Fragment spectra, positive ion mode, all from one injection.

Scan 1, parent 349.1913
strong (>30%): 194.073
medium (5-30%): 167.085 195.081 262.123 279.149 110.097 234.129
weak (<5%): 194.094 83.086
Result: Ion formula C22H25N2O2+; adduct and structure open. (p = 0.98). Observed at 9.1 min.
Annotated peaks: 83.086: C6H11+; 110.097: C7H12N+; 167.085: C13H11+; 194.073: C14H10O+•; 195.081: C14H11O+; 234.129: C17H16N+; 262.123: C18H16NO+

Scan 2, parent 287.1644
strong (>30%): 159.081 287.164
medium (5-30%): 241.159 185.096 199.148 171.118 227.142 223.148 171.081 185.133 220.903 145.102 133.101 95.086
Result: Ion formula C18H23O3+; adduct and structure open. Likely class: Prenol lipids. (p = 1.00). Observed at 9.1 min.
Annotated peaks: 95.086: C7H11+; 133.101: C10H13+; 145.102: C11H13+; 159.081: C11H11O+; 171.081: C12H11O+; 171.118: C13H15+; 185.096: C13H13O+; 185.133: C14H17+; 199.148: C15H19+; 241.159: C17H21O+; 287.164: C18H23O3+ precursor

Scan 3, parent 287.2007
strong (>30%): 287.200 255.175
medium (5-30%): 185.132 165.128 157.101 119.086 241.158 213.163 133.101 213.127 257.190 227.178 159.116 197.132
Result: Ion formula C19H27O2+; adduct and structure open. (p = 1.00). Observed at 9.3 min.
Annotated peaks: 119.086: C9H11+; 133.101: C10H13+; 165.128: C11H17O+; 185.132: C14H17+; 213.127: C15H17O+; 255.175: C18H23O+; 287.200: C19H27O2+ precursor

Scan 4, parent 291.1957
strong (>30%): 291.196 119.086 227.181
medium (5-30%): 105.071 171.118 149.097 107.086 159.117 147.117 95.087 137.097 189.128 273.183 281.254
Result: Ion formula C18H27O3+; adduct and structure open. (p = 1.00). Observed at 9.4 min.
Annotated peaks: 95.087: C7H11+; 105.071: C8H9+; 107.086: C8H11+; 119.086: C9H11+; 137.097: C9H13O+; 147.117: C11H15+; 149.097: C10H13O+; 159.117: C12H15+; 171.118: C13H15+; 189.128: C13H17O+; 227.181: C17H23+; 291.196: C18H27O3+ precursor

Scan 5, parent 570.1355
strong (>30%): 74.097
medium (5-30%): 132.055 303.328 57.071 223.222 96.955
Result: Precursor ion composition C25H19F3N7O6+; no structure assigned. Observed at 9.8 min.
Annotated peaks: 57.071: C4H9+; 132.055: C7H6N3+

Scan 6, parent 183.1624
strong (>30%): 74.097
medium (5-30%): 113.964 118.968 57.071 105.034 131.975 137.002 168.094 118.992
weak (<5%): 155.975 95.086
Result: Unknown. Observed at 9.8 min.

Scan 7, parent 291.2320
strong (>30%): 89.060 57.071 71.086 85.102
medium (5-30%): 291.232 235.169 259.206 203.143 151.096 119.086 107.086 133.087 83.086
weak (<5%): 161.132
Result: Ion formula C19H31O2+; adduct and structure open. (p = 0.99). Observed at 9.9 min.
Annotated peaks: 57.071: C4H9+; 71.086: C5H11+; 83.086: C6H11+; 85.102: C6H13+; 107.086: C8H11+; 119.086: C9H11+; 161.132: C12H17+; 235.169: C15H23O2+; 259.206: C18H27O+; 291.232: C19H31O2+ precursor

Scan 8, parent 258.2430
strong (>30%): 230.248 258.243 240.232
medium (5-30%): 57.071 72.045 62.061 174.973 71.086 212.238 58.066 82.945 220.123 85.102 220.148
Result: Ion C15H32NO2+, likely [M+H]+ of C15H31NO2; structure open. Likely class: Carboxylic acids and derivatives. (p = 0.91). Observed at 10.0 min.
Annotated peaks: 57.071: C4H9+; 58.066: C3H8N+; 62.061: C2H8NO+; 71.086: C5H11+; 72.045: C3H6NO+; 85.102: C6H13+; 212.238: C14H30N+; 230.248: C14H32NO+; 240.232: C15H30NO+; 258.243: C15H32NO2+ precursor
Ranked candidates for C15H31NO2 [M+H]+: 0.20 CCCCCCCCCCCCN(C=O)CCO (in silico); 0.80 something else

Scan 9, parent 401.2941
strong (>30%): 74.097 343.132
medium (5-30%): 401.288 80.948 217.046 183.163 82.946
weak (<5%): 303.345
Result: Unknown. Observed at 10.0 min.

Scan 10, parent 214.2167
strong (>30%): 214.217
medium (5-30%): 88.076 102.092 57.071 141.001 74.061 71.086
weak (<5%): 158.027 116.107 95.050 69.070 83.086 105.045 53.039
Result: Ion C13H28NO+, likely [M+H]+ of C13H27NO; structure open. (p = 0.98). Observed at 10.0 min.
Annotated peaks: 53.039: C4H5+; 57.071: C4H9+; 69.070: C5H9+; 71.086: C5H11+; 74.061: C3H8NO+; 83.086: C6H11+; 88.076: C4H10NO+; 102.092: C5H12NO+; 116.107: C6H14NO+; 214.217: C13H28NO+ precursor
Ranked candidates for C13H27NO [M+H]+: 0.50 Tridecanamide, CCCCCCCCCCCCC(N)=O; 0.50 something else

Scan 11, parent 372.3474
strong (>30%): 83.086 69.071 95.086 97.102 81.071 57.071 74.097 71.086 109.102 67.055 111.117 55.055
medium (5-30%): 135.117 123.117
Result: Ion formula C22H46NO3+; adduct and structure open. (p = 0.99). Observed at 10.0 min.
Annotated peaks: 55.055: C4H7+; 57.071: C4H9+; 67.055: C5H7+; 69.071: C5H9+; 71.086: C5H11+; 81.071: C6H9+; 83.086: C6H11+; 95.086: C7H11+; 97.102: C7H13+; 109.102: C8H13+; 111.117: C8H15+; 123.117: C9H15+; 135.117: C10H15+

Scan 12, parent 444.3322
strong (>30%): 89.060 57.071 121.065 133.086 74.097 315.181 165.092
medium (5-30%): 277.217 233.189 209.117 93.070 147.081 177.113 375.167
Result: Ion formula C24H46NO6+; adduct and structure open. Likely class: Benzene and substituted derivatives. (p = 1.00). Observed at 10.0 min.
Annotated peaks: 57.071: C4H9+; 93.070: C7H9+; 121.065: C8H9O+; 147.081: C10H11O+; 165.092: C10H13O2+; 315.181: C16H27O6+

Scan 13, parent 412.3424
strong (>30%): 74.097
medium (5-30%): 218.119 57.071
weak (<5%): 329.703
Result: Ion formula C24H46NO4+; adduct and structure open. (p = 0.96). Observed at 10.1 min.
Annotated peaks: 57.071: C4H9+; 74.097: C4H12N+

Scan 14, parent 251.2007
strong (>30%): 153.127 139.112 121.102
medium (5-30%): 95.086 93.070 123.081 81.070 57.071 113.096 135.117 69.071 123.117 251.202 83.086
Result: Ion formula C16H27O2+; adduct and structure open. (p = 0.98). Observed at 10.1 min.
Annotated peaks: 57.071: C4H9+; 69.071: C5H9+; 81.070: C6H9+; 83.086: C6H11+; 93.070: C7H9+; 95.086: C7H11+; 113.096: C7H13O+; 121.102: C9H13+; 123.081: C8H11O+; 123.117: C9H15+; 135.117: C10H15+; 139.112: C9H15O+; 153.127: C10H17O+; 251.202: C16H27O2+ precursor

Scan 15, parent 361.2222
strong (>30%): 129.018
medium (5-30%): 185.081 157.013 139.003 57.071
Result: Neutral formula C18H32O7 ([M+H]+); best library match Tributyl citrate, SMILES C(=O)(CC(O)(CC(=O)OCCCC)C(=O)OCCCC)OCCCC. (Organic acids and derivatives / Carboxylic acids and derivatives). Observed at 10.2 min.
Annotated peaks: 57.071: C4H9+ (piece *CCCC); 129.018: C5H5O4+; 157.013: C6H5O5+; 185.081: C9H13O4+

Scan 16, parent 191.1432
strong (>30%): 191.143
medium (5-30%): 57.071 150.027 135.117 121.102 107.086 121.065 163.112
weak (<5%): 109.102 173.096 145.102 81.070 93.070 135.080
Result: Ion formula C13H19O+; adduct and structure open. (p = 0.99). Observed at 10.3 min.
Annotated peaks: 57.071: C4H9+; 81.070: C6H9+; 93.070: C7H9+; 107.086: C8H11+; 109.102: C8H13+; 121.065: C8H9O+; 121.102: C9H13+; 135.080: C9H11O+; 135.117: C10H15+; 145.102: C11H13+; 163.112: C11H15O+; 191.143: C13H19O+ precursor

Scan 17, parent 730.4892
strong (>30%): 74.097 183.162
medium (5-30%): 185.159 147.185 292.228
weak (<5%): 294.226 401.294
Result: Unknown. Observed at 10.4 min.

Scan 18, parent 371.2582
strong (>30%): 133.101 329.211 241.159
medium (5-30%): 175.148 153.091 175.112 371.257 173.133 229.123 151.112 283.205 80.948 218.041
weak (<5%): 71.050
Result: Ion formula C24H35O3+; adduct and structure open. (p = 0.95). Observed at 10.5 min.
Annotated peaks: 71.050: C4H7O+; 133.101: C10H13+; 151.112: C10H15O+; 153.091: C9H13O2+; 173.133: C13H17+; 175.112: C12H15O+; 175.148: C13H19+; 229.123: C15H17O2+; 241.159: C17H21O+; 371.257: C24H35O3+ precursor

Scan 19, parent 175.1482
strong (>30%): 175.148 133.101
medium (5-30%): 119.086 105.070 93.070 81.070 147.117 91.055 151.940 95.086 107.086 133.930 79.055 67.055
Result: Ion formula C13H19+; adduct and structure open. (p = 1.00). Observed at 10.6 min.
Annotated peaks: 67.055: C5H7+; 79.055: C6H7+; 81.070: C6H9+; 91.055: C7H7+; 93.070: C7H9+; 95.086: C7H11+; 105.070: C8H9+; 107.086: C8H11+; 119.086: C9H11+; 133.101: C10H13+; 147.117: C11H15+; 175.148: C13H19+ precursor

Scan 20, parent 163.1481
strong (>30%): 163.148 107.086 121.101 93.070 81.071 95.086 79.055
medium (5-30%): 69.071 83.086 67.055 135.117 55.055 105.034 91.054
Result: Ion formula C12H19+; adduct and structure open. (p = 0.99). Observed at 10.6 min.
Annotated peaks: 55.055: C4H7+; 67.055: C5H7+; 69.071: C5H9+; 79.055: C6H7+; 81.071: C6H9+; 83.086: C6H11+; 91.054: C7H7+; 93.070: C7H9+; 95.086: C7H11+; 107.086: C8H11+; 121.101: C9H13+; 135.117: C10H15+; 163.148: C12H19+ precursor

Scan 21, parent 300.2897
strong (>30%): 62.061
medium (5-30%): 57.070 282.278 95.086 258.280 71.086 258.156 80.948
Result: NAE 16:0, C18H37NO2, [M+H]+; N-acylethanolamine by its class-specific fragments. Observed at 10.6 min.
Annotated peaks: 57.070: C4H9+; 62.061: C2H8NO+; 71.086: C5H11+; 95.086: C7H11+; 258.280: C16H36NO+

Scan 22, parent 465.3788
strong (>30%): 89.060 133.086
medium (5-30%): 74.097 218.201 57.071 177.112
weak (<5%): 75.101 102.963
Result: Ion formula C25H53O7+; adduct and structure open. This ion alone may not settle the call. (p = 0.93). Observed at 10.6 min.
Annotated peaks: 57.071: C4H9+

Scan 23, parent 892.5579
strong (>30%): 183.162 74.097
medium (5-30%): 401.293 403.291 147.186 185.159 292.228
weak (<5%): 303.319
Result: No confident match or formula. Observed at 11.1 min.

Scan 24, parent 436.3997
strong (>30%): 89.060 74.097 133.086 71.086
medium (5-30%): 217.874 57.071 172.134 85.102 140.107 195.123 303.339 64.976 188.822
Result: Ion formula C24H54NO5+; adduct and structure open. Likely class: Organooxygen compounds. (p = 0.99). Observed at 11.4 min.
Annotated peaks: 57.071: C4H9+; 71.086: C5H11+; 85.102: C6H13+; 172.134: C9H18NO2+; 195.123: C8H19O5+

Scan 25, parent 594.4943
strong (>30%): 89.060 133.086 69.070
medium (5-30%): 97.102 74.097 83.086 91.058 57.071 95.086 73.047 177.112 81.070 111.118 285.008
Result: Ion formula C32H68NO8+; adduct and structure open. Likely class: Organooxygen compounds. (p = 0.91). Observed at 11.4 min.
Annotated peaks: 57.071: C4H9+; 69.070: C5H9+; 81.070: C6H9+; 83.086: C6H11+; 95.086: C7H11+; 97.102: C7H13+; 111.118: C8H15+

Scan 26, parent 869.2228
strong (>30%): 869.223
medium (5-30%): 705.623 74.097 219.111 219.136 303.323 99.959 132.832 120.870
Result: Unassigned. Observed at 12.0 min.

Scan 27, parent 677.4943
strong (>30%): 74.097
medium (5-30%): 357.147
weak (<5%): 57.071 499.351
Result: Not annotated. Observed at 12.4 min.

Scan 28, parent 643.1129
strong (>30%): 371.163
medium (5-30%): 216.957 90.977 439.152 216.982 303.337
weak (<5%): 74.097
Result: No confident match or formula. Observed at 13.1 min.

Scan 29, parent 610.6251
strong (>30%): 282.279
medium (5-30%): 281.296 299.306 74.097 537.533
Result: Unknown. Observed at 13.8 min.

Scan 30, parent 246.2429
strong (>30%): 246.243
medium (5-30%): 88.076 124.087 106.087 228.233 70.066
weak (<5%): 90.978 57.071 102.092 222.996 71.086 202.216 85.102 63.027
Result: Ion formula C14H32NO2+; adduct and structure open. Likely class: Fatty Acyls. (p = 1.00). Observed at 13.9 min.
Annotated peaks: 57.071: C4H9+; 71.086: C5H11+; 85.102: C6H13+; 202.216: C12H28NO+; 228.233: C14H30NO+; 246.243: C14H32NO2+ precursor

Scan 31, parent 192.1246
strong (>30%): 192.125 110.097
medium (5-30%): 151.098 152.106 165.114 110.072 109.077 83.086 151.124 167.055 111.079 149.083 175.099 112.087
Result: Ion formula C9H14N5+; adduct and structure open. (p = 1.00). Observed at 14.3 min.
Annotated peaks: 83.086: C6H11+; 109.077: C6H9N2+; 110.072: C5H8N3+; 110.097: C7H12N+; 112.087: C5H10N3+; 149.083: C7H9N4+; 151.098: C7H11N4+; 152.106: C7H12N4+•; 165.114: C8H13N4+; 175.099: C9H11N4+; 192.125: C9H14N5+ precursor

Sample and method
Source given for the study: environmental samples
Instrument: Q Exactive HF
Preparation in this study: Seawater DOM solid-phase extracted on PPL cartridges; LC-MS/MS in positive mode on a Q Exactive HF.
Material: seawater dissolved organic matter
Setting: ocean cast 12
Method: LC-MS/MS positive mode, Q Exactive HF
Extract: PPL solid-phase extraction
Study: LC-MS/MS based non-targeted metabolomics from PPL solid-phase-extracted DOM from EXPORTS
